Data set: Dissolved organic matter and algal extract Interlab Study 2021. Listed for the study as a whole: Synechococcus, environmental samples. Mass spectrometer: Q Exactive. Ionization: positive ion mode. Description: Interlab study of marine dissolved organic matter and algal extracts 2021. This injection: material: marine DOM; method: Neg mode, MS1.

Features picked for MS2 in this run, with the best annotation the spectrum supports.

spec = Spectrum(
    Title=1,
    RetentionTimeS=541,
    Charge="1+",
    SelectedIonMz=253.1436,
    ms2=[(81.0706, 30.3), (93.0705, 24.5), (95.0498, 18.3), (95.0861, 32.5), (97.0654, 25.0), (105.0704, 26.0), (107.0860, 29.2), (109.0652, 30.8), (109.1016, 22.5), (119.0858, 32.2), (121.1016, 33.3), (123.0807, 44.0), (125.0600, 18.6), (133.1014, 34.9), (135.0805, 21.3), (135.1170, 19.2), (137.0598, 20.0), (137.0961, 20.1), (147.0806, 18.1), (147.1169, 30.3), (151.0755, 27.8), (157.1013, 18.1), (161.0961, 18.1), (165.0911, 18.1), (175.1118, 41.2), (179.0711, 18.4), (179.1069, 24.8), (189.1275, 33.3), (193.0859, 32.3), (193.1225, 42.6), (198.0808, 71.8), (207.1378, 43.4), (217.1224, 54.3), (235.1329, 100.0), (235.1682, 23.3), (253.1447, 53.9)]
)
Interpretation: Ion formula C14H21O4+; adduct and structure open. (p = 1.00).
Assigned peaks: 253.1447 C14H21O4+ (precursor); 235.1329 C14H19O3+; 217.1224 C14H17O2+; 207.1378 C13H19O2+; 193.1225 C12H17O2+; 193.0859 C11H13O3+; 189.1275 C13H17O+; 179.1069 C11H15O2+; 179.0711 C10H11O3+; 175.1118 C12H15O+; 165.0911 C10H13O2+; 161.0961 C11H13O+; 157.1013 C12H13+; 151.0755 C9H11O2+; 147.1169 C11H15+; 147.0806 C10H11O+; 137.0961 C9H13O+; 137.0598 C8H9O2+; 135.1170 C10H15+; 135.0805 C9H11O+; 125.0600 C7H9O2+; 119.0858 C9H11+; 109.1016 C8H13+; 109.0652 C7H9O+; 107.0860 C8H11+; 105.0704 C8H9+; 97.0654 C6H9O+; 95.0861 C7H11+; 95.0498 C6H7O+; 93.0705 C7H9+; 81.0706 C6H9+

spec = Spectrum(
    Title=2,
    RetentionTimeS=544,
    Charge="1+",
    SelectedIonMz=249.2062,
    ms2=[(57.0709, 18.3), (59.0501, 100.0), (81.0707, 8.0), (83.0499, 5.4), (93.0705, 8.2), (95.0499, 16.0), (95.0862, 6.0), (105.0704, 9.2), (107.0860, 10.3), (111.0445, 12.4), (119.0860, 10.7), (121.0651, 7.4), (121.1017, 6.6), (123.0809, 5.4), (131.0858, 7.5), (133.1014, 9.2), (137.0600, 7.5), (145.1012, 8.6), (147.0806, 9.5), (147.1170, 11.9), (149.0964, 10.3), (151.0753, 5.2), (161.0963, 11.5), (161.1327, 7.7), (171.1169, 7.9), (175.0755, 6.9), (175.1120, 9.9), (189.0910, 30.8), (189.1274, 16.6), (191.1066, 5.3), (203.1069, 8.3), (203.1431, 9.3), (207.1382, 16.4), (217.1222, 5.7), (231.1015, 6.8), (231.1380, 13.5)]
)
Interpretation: Ion C13H29O4+, likely [M+H]+ of C13H28O4; structure open. Likely class: Organooxygen compounds. (p = 0.93).
Assigned peaks: 161.1327 C12H17+; 147.1170 C11H15+; 119.0860 C9H11+; 107.0860 C8H11+; 105.0704 C8H9+; 95.0862 C7H11+; 95.0499 C6H7O+; 93.0705 C7H9+; 83.0499 C5H7O+; 81.0707 C6H9+; 59.0501 C3H7O+; 57.0709 C4H9+

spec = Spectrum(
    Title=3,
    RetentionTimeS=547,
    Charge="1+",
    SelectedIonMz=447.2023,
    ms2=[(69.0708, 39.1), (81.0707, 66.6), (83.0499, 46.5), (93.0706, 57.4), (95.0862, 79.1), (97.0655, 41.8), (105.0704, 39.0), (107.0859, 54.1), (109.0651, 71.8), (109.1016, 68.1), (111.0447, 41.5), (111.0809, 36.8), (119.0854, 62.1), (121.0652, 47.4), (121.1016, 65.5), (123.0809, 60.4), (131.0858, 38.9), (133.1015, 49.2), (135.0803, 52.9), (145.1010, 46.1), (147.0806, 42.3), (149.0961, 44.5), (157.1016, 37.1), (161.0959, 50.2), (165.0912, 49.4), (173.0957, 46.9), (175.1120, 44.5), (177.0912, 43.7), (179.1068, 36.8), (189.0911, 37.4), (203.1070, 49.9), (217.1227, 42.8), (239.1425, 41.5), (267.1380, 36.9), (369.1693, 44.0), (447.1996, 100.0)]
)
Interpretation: Ion formula C24H31O8+; adduct and structure open. (p = 1.00).
Assigned peaks: 447.1996 C24H31O8+ (precursor); 267.1380 C18H19O2+; 217.1227 C14H17O2+; 203.1070 C13H15O2+; 189.0911 C12H13O2+; 179.1068 C11H15O2+; 177.0912 C11H13O2+; 175.1120 C12H15O+; 173.0957 C12H13O+; 165.0912 C10H13O2+; 161.0959 C11H13O+; 157.1016 C12H13+; 149.0961 C10H13O+; 147.0806 C10H11O+; 145.1010 C11H13+; 135.0803 C9H11O+; 131.0858 C10H11+; 121.0652 C8H9O+; 119.0854 C9H11+; 111.0809 C7H11O+; 111.0447 C6H7O2+; 109.1016 C8H13+; 109.0651 C7H9O+; 107.0859 C8H11+; 105.0704 C8H9+; 97.0655 C6H9O+; 95.0862 C7H11+; 93.0706 C7H9+; 83.0499 C5H7O+; 81.0707 C6H9+; 69.0708 C5H9+

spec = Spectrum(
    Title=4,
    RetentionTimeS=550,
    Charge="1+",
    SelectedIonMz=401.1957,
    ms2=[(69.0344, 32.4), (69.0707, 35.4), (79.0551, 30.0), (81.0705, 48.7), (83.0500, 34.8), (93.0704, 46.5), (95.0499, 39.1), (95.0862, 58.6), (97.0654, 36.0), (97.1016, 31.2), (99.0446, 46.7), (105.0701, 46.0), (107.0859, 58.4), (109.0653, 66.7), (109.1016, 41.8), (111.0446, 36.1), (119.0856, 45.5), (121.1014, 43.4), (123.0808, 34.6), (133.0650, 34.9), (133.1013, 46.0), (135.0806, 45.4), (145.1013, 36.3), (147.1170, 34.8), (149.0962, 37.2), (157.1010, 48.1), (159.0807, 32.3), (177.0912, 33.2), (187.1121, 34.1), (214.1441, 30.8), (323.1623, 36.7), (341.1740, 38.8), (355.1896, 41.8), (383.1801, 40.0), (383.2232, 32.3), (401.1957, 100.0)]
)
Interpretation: Ion formula C23H29O6+; adduct and structure open. (p = 0.99).
Assigned peaks: 401.1957 C23H29O6+ (precursor); 187.1121 C13H15O+; 177.0912 C11H13O2+; 159.0807 C11H11O+; 157.1010 C12H13+; 149.0962 C10H13O+; 147.1170 C11H15+; 145.1013 C11H13+; 135.0806 C9H11O+; 133.0650 C9H9O+; 119.0856 C9H11+; 111.0446 C6H7O2+; 109.1016 C8H13+; 109.0653 C7H9O+; 107.0859 C8H11+; 105.0701 C8H9+; 99.0446 C5H7O2+; 97.1016 C7H13+; 97.0654 C6H9O+; 95.0862 C7H11+; 95.0499 C6H7O+; 93.0704 C7H9+; 83.0500 C5H7O+; 81.0705 C6H9+; 79.0551 C6H7+; 69.0707 C5H9+; 69.0344 C4H5O+

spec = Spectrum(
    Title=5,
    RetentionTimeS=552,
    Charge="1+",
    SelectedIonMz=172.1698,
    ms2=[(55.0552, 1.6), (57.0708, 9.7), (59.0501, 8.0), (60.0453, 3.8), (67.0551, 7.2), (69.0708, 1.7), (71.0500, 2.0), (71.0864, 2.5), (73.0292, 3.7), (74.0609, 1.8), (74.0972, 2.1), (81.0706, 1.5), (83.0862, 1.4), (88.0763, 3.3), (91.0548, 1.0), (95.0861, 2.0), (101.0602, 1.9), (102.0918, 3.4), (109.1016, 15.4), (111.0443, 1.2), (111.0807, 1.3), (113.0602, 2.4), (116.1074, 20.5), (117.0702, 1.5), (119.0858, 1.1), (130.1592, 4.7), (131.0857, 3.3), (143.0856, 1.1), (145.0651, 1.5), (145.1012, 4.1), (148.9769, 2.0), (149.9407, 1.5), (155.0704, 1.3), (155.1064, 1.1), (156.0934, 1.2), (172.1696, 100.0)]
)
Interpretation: Ion C10H22NO+, likely [M+H]+ of C10H21NO; structure open. (p = 0.99).
Structure candidates for C10H21NO [M+H]+, most likely first: N,N-Dibutylacetamide, CCCCN(CCCC)C(C)=O: 0.10; none of these: 0.90
Assigned peaks: 172.1696 C10H22NO+ (precursor); 130.1592 C8H20N+; 116.1074 C6H14NO+; 109.1016 C8H13+; 102.0918 C5H12NO+; 95.0861 C7H11+; 88.0763 C4H10NO+; 83.0862 C6H11+; 81.0706 C6H9+; 74.0972 C4H12N+; 74.0609 C3H8NO+; 71.0864 C5H11+; 71.0500 C4H7O+; 69.0708 C5H9+; 67.0551 C5H7+; 60.0453 C2H6NO+; 59.0501 C3H7O+; 57.0708 C4H9+; 55.0552 C4H7+

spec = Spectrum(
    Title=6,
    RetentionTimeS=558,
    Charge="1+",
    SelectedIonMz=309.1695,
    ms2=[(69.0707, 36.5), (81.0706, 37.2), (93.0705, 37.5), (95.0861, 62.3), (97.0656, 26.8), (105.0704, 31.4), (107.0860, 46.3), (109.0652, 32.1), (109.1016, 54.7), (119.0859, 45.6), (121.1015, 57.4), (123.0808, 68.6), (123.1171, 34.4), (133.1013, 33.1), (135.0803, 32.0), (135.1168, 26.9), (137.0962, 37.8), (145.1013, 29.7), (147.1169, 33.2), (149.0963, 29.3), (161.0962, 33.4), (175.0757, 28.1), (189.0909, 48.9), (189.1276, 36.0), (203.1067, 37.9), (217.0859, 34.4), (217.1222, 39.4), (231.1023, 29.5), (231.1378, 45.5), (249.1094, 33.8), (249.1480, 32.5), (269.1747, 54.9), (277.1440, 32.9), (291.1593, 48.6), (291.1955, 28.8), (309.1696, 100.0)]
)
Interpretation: Ion formula C17H25O5+; adduct and structure open. (p = 1.00).
Assigned peaks: 309.1696 C17H25O5+ (precursor); 291.1593 C17H23O4+; 277.1440 C16H21O4+; 231.1378 C15H19O2+; 231.1023 C14H15O3+; 217.1222 C14H17O2+; 203.1067 C13H15O2+; 189.1276 C13H17O+; 189.0909 C12H13O2+; 175.0757 C11H11O2+; 161.0962 C11H13O+; 149.0963 C10H13O+; 147.1169 C11H15+; 145.1013 C11H13+; 137.0962 C9H13O+; 135.1168 C10H15+; 135.0803 C9H11O+; 123.1171 C9H15+; 119.0859 C9H11+; 109.1016 C8H13+; 109.0652 C7H9O+; 107.0860 C8H11+; 105.0704 C8H9+; 97.0656 C6H9O+; 95.0861 C7H11+; 93.0705 C7H9+; 81.0706 C6H9+; 69.0707 C5H9+

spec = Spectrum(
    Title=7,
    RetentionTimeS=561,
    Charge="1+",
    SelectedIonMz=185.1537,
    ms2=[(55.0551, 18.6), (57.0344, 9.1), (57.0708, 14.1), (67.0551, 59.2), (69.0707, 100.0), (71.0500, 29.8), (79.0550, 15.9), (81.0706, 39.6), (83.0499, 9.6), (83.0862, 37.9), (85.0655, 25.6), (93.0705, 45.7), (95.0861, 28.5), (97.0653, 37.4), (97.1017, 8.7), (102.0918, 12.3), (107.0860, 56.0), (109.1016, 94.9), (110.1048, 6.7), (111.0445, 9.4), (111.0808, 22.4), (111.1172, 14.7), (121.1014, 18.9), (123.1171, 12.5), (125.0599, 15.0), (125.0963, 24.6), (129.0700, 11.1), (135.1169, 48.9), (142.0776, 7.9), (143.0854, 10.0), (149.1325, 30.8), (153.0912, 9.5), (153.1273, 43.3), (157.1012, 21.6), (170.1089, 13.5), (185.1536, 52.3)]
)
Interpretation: Ion C11H21O2+, likely [M+H]+ of C11H20O2; structure open. (p = 0.91).
Assigned peaks: 185.1536 C11H21O2+ (precursor); 153.1273 C10H17O+; 149.1325 C11H17+; 135.1169 C10H15+; 125.0963 C8H13O+; 123.1171 C9H15+; 111.1172 C8H15+; 111.0808 C7H11O+; 109.1016 C8H13+; 107.0860 C8H11+; 97.1017 C7H13+; 97.0653 C6H9O+; 95.0861 C7H11+; 93.0705 C7H9+; 85.0655 C5H9O+; 83.0862 C6H11+; 83.0499 C5H7O+; 81.0706 C6H9+; 79.0550 C6H7+; 71.0500 C4H7O+; 69.0707 C5H9+; 67.0551 C5H7+; 57.0708 C4H9+; 57.0344 C3H5O+; 55.0551 C4H7+

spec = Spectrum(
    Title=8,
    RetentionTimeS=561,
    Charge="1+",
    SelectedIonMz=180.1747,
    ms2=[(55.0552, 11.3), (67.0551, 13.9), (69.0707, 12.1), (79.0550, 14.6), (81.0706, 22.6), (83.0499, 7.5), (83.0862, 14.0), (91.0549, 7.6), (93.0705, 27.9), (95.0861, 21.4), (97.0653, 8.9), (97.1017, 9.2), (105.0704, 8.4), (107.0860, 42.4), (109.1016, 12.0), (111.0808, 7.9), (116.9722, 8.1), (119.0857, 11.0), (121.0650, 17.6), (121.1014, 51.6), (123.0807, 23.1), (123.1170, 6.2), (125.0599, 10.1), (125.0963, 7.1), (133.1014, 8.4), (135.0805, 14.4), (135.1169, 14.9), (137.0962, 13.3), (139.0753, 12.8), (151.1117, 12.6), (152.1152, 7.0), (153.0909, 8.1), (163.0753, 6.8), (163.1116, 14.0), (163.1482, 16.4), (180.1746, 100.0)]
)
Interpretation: Ion formula C12H22N+; adduct and structure open. (p = 1.00).
Assigned peaks: 180.1746 C12H22N+ (precursor); 163.1482 C12H19+; 135.1169 C10H15+; 123.1170 C9H15+; 109.1016 C8H13+; 107.0860 C8H11+; 97.1017 C7H13+; 95.0861 C7H11+; 93.0705 C7H9+; 91.0549 C7H7+; 83.0862 C6H11+; 81.0706 C6H9+; 79.0550 C6H7+; 69.0707 C5H9+; 67.0551 C5H7+; 55.0552 C4H7+

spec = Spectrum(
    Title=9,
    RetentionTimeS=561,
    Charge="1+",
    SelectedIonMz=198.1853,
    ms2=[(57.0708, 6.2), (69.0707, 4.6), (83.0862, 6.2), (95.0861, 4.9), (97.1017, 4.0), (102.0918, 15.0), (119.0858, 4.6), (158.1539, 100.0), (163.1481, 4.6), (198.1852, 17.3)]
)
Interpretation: Ion formula C12H24NO+; adduct and structure open. (p = 1.00).
Assigned peaks: 198.1852 C12H24NO+ (precursor); 163.1481 C12H19+; 158.1539 C9H20NO+; 97.1017 C7H13+; 95.0861 C7H11+; 83.0862 C6H11+; 69.0707 C5H9+; 57.0708 C4H9+

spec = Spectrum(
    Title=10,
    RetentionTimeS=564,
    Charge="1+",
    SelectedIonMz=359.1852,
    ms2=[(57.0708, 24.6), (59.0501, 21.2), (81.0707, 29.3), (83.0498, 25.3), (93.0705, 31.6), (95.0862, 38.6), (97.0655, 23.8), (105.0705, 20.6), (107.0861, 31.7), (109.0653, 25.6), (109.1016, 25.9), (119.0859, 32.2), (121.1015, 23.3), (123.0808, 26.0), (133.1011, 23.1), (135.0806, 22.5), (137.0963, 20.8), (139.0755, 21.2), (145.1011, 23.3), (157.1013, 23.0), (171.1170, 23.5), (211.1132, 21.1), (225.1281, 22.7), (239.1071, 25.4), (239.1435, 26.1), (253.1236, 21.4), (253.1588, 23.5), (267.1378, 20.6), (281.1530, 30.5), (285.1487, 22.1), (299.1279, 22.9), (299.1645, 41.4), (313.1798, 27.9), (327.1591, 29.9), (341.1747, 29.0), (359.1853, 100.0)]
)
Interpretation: Ion formula C21H27O5+; adduct and structure open. (p = 1.00).
Assigned peaks: 359.1853 C21H27O5+ (precursor); 341.1747 C21H25O4+; 327.1591 C20H23O4+; 313.1798 C20H25O3+; 299.1645 C19H23O3+; 299.1279 C18H19O4+; 285.1487 C18H21O3+; 253.1588 C18H21O+; 253.1236 C17H17O2+; 239.1435 C17H19O+; 239.1071 C16H15O2+; 225.1281 C16H17O+; 211.1132 C15H15O+; 171.1170 C13H15+; 157.1013 C12H13+; 145.1011 C11H13+; 139.0755 C8H11O2+; 137.0963 C9H13O+; 135.0806 C9H11O+; 119.0859 C9H11+; 109.1016 C8H13+; 109.0653 C7H9O+; 107.0861 C8H11+; 105.0705 C8H9+; 97.0655 C6H9O+; 95.0862 C7H11+; 93.0705 C7H9+; 83.0498 C5H7O+; 81.0707 C6H9+; 59.0501 C3H7O+; 57.0708 C4H9+

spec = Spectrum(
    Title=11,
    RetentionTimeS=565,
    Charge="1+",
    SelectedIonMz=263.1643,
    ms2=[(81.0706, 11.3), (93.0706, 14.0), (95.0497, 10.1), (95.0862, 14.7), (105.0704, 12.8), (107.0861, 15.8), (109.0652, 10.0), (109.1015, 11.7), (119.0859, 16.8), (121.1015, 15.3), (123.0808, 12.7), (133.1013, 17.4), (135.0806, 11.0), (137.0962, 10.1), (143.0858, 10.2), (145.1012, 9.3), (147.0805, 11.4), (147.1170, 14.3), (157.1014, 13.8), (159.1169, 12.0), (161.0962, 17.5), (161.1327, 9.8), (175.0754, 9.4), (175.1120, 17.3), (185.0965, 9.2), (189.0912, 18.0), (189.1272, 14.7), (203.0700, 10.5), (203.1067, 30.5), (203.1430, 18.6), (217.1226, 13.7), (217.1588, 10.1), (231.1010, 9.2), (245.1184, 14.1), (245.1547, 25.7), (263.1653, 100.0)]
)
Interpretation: Ion formula C16H23O3+; adduct and structure open. (p = 1.00).
Assigned peaks: 263.1653 C16H23O3+ (precursor); 245.1547 C16H21O2+; 217.1588 C15H21O+; 217.1226 C14H17O2+; 203.1430 C14H19O+; 203.1067 C13H15O2+; 189.1272 C13H17O+; 189.0912 C12H13O2+; 185.0965 C13H13O+; 175.1120 C12H15O+; 175.0754 C11H11O2+; 161.1327 C12H17+; 161.0962 C11H13O+; 159.1169 C12H15+; 157.1014 C12H13+; 147.1170 C11H15+; 147.0805 C10H11O+; 145.1012 C11H13+; 143.0858 C11H11+; 137.0962 C9H13O+; 135.0806 C9H11O+; 119.0859 C9H11+; 109.1015 C8H13+; 109.0652 C7H9O+; 107.0861 C8H11+; 105.0704 C8H9+; 95.0862 C7H11+; 95.0497 C6H7O+; 93.0706 C7H9+; 81.0706 C6H9+

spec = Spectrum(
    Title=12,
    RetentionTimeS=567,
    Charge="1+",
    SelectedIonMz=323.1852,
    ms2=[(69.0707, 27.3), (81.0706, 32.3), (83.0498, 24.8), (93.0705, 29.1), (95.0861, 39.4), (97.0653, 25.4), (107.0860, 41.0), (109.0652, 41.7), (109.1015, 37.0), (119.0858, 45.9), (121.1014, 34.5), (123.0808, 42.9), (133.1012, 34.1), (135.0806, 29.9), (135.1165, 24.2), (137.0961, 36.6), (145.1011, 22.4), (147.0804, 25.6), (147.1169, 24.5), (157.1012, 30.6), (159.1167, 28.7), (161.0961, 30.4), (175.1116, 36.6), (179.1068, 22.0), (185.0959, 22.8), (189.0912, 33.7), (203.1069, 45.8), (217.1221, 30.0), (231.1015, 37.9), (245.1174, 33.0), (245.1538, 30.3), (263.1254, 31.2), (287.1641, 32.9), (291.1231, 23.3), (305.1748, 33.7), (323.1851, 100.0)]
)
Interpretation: Ion formula C18H27O5+; adduct and structure open. (p = 0.96).
Assigned peaks: 323.1851 C18H27O5+ (precursor); 305.1748 C18H25O4+; 287.1641 C18H23O3+; 245.1538 C16H21O2+; 245.1174 C15H17O3+; 217.1221 C14H17O2+; 203.1069 C13H15O2+; 189.0912 C12H13O2+; 179.1068 C11H15O2+; 175.1116 C12H15O+; 161.0961 C11H13O+; 159.1167 C12H15+; 157.1012 C12H13+; 147.1169 C11H15+; 147.0804 C10H11O+; 145.1011 C11H13+; 137.0961 C9H13O+; 135.1165 C10H15+; 135.0806 C9H11O+; 119.0858 C9H11+; 109.1015 C8H13+; 109.0652 C7H9O+; 107.0860 C8H11+; 97.0653 C6H9O+; 95.0861 C7H11+; 93.0705 C7H9+; 83.0498 C5H7O+; 81.0706 C6H9+; 69.0707 C5H9+
